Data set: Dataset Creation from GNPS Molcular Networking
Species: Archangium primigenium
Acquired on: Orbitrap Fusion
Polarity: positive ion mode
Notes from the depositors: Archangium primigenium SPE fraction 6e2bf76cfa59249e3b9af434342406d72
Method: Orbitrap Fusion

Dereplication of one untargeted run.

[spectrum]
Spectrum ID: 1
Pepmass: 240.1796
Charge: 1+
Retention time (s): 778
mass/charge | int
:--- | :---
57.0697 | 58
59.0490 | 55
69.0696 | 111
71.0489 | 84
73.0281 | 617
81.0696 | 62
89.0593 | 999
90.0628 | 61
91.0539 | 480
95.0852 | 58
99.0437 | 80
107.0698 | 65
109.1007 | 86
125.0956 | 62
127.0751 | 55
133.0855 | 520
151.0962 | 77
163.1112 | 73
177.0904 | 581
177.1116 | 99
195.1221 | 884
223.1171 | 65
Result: Ion C10H26NO5+, likely [M+NH4]+ of C10H22O5; structure open. Confidence 0.95.
Fragment ions: 57.0697 C4H9+; 59.0490 C3H7O+; 69.0696 C5H9+; 71.0489 C4H7O+; 73.0281 C3H5O2+; 81.0696 C6H9+; 89.0593 C4H9O2+; 91.0539 C7H7+; 95.0852 C7H11+; 99.0437 C5H7O2+; 107.0698 C4H11O3+; 109.1007 C8H13+; 125.0956 C8H13O+; 127.0751 C7H11O2+; 151.0962 C6H15O4+; 177.1116 C8H17O4+; 195.1221 C8H19O5+

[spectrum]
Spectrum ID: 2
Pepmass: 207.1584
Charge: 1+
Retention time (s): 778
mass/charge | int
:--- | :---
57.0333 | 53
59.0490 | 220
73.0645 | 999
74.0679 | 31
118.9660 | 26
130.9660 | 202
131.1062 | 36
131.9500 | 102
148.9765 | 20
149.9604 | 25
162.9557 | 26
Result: Ion C10H23O4+, likely [M+H]+ of C10H22O4; structure open. Confidence 0.99.
Fragment ions: 57.0333 C3H5O+; 59.0490 C3H7O+; 73.0645 C4H9O+
Possible structures for C10H22O4 [M+H]+ (probability): COCC(C)OCC(C)OCC(C)O 37%; 2-[2-(2-methoxypropoxy)propoxy]propan-1-ol, COC(C)COC(C)COC(C)CO 7%; 1-[2-(2-methoxypropoxy)propoxy]propan-2-ol, COC(C)COC(C)COCC(C)O 5%; something else 51%

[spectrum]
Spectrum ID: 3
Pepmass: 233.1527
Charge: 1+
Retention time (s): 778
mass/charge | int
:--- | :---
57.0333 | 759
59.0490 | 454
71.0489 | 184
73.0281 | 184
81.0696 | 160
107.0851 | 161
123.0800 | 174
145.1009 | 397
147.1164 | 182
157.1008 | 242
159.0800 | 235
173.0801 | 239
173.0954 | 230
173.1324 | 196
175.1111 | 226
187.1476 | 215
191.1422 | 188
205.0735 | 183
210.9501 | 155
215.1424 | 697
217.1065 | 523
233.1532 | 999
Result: Ion formula C15H21O2+; adduct and structure open. Confidence 1.00.
Fragment ions: 57.0333 C3H5O+; 59.0490 C3H7O+; 71.0489 C4H7O+; 73.0281 C3H5O2+; 81.0696 C6H9+; 107.0851 C8H11+; 123.0800 C8H11O+; 145.1009 C11H13+; 147.1164 C11H15+; 157.1008 C12H13+; 159.0800 C11H11O+; 173.0954 C12H13O+; 173.1324 C13H17+; 175.1111 C12H15O+; 187.1476 C14H19+; 191.1422 C13H19O+; 215.1424 C15H19O+; 233.1532 C15H21O2+ (precursor)

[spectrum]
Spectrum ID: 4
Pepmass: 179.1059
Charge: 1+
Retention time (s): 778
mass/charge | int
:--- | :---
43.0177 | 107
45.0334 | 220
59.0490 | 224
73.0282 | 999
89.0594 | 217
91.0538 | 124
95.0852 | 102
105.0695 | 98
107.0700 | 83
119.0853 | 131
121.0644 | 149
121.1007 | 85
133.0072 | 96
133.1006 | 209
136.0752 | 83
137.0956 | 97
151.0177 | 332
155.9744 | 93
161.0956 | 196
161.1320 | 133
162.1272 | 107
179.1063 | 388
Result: Ion formula C11H15O2+; adduct and structure open. Confidence 1.00.
Fragment ions: 43.0177 C2H3O+; 45.0334 C2H5O+; 59.0490 C3H7O+; 73.0282 C3H5O2+; 91.0538 C7H7+; 95.0852 C7H11+; 105.0695 C8H9+; 119.0853 C9H11+; 121.0644 C8H9O+; 121.1007 C9H13+; 133.1006 C10H13+; 137.0956 C9H13O+; 161.0956 C11H13O+; 179.1063 C11H15O2+ (precursor)

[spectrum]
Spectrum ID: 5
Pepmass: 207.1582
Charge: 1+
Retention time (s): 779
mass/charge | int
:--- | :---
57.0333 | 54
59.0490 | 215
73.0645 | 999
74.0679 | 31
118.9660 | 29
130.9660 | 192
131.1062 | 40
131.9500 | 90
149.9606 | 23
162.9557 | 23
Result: Ion C10H23O4+, likely [M+H]+ of C10H22O4; structure open. Confidence 0.99.
Fragment ions: 57.0333 C3H5O+; 59.0490 C3H7O+; 73.0645 C4H9O+; 131.1062 C7H15O2+
Possible structures for C10H22O4 [M+H]+ (probability): COCC(C)OCC(C)OCC(C)O 37%; 2-[2-(2-methoxypropoxy)propoxy]propan-1-ol, COC(C)COC(C)COC(C)CO 7%; 1-[2-(2-methoxypropoxy)propoxy]propan-2-ol, COC(C)COC(C)COCC(C)O 5%; something else 51%

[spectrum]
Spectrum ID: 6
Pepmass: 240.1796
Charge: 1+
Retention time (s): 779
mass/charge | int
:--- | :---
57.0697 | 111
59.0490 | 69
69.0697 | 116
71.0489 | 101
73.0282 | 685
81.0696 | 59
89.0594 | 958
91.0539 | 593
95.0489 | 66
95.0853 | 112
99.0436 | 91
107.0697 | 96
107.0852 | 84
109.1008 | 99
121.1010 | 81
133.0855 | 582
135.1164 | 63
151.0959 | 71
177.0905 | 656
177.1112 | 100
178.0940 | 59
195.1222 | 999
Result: Ion C10H26NO5+, likely [M+NH4]+ of C10H22O5; structure open. Confidence 0.95.
Fragment ions: 57.0697 C4H9+; 59.0490 C3H7O+; 69.0697 C5H9+; 71.0489 C4H7O+; 73.0282 C3H5O2+; 81.0696 C6H9+; 89.0594 C4H9O2+; 91.0539 C7H7+; 95.0489 C6H7O+; 95.0853 C7H11+; 99.0436 C5H7O2+; 107.0697 C4H11O3+; 107.0852 C8H11+; 109.1008 C8H13+; 121.1010 C9H13+; 151.0959 C6H15O4+; 177.1112 C8H17O4+; 195.1222 C8H19O5+

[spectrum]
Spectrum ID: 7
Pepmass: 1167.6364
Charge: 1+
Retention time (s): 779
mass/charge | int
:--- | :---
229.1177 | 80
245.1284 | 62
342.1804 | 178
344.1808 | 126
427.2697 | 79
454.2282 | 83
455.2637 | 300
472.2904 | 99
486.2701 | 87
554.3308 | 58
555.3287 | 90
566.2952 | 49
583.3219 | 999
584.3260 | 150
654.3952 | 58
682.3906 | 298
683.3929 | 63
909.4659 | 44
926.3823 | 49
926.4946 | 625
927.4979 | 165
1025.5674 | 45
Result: No annotation.

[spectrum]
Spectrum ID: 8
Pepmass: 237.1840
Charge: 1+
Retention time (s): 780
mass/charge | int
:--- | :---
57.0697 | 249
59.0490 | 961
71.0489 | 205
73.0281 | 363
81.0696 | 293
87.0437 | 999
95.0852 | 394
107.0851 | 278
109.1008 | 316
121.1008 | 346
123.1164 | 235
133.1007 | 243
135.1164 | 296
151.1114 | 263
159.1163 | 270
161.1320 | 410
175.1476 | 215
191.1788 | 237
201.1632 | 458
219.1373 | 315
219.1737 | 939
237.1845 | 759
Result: Ion C15H25O2+, likely [M+H]+ of C15H24O2; structure open. Confidence 0.98.
Fragment ions: 57.0697 C4H9+; 59.0490 C3H7O+; 71.0489 C4H7O+; 73.0281 C3H5O2+; 81.0696 C6H9+; 87.0437 C4H7O2+; 95.0852 C7H11+; 107.0851 C8H11+; 109.1008 C8H13+; 121.1008 C9H13+; 123.1164 C9H15+; 133.1007 C10H13+; 135.1164 C10H15+; 151.1114 C10H15O+; 159.1163 C12H15+; 161.1320 C12H17+; 175.1476 C13H19+; 191.1788 C14H23+; 201.1632 C15H21+; 219.1737 C15H23O+; 237.1845 C15H25O2+ (precursor)
